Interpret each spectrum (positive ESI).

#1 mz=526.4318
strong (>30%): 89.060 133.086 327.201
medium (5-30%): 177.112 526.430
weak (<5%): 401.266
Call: C27H60NO8+; most likely C27H56O8 as [M+NH4]+. No structure assigned. Likely class: Organooxygen compounds. Estimated probability 0.98. RT 345 s.
Possible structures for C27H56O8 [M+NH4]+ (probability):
  CCCCCCCCCCCCCOCCOCCOCCOCCOCCOCCOCCO 0.19
  CCCCCCCCCCCC(C)OCCOCCOCCOCCOCCOCCOCCO (in silico) 0.10
  not listed 0.71

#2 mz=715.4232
strong (>30%): 715.424 [C35H64NaO13+ precursor]
medium (5-30%): 315.105 [C12H20NaO8+] 423.310 569.366 [C29H54NaO9+]
weak (<5%): 55.965 59.985 62.905 73.022 119.142 154.010 239.161 [C12H24NaO3+] 336.303 531.277 [C24H44NaO11+]
Call: C35H64NaO13+; most likely C35H64O13 as [M+Na]+. No structure assigned. This ion alone may not settle the call. Estimated probability 0.93. RT 346 s.

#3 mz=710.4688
strong (>30%): 71.050 [C4H7O+] 85.029 [C4H5O2+] 111.044 [C6H7O2+] 129.055 [C6H9O3+] 149.132 [C11H17+] 167.143 [C11H19O+] 185.154 [C11H21O2+] 199.169 [C12H23O2+] 401.327 [C23H45O5+]
medium (5-30%): 83.050 [C5H7O+] 83.086 [C6H11+] 97.065 [C6H9O+] 107.086 [C8H11+] 147.065 [C6H11O4+] 153.055 [C8H9O3+] 163.148 [C12H19+] 181.159 [C12H21O+] 203.164 [C11H23O3+] 217.180 [C12H25O3+] 239.091 [C12H15O5+] 293.123 [C12H21O8+] 383.314
Call: C35H68NO13+; most likely C35H64O13 as [M+NH4]+. No structure assigned. Estimated probability 1.00. RT 346 s.
Possible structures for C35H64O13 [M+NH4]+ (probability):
  CCCCCCCCCC(CC(=O)O)OC(=O)CC(CCCCCCCC)OC1OC(C)C(O)C(O)C1OC1OC(C)C(O)C(O)C1O (in silico) 0.08
  CCCCCCCCCC(CC(=O)OC(CCCCCCCC)CC(=O)O)OC1OC(C)C(O)C(O)C1OC1OC(C)C(O)C(O)C1O (in silico) 0.03
  not listed 0.89

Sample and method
Organism: Pseudomonas aeruginosa
Instrument: Q Exactive Focus
Preparation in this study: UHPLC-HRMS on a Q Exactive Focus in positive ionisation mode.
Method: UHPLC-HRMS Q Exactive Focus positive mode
Genotype: M1 mutant
Strain: PA14
Dataset: PA M1 PA14 dataset workshop material
Keywords: workshop, pseudomonas aeruginosa
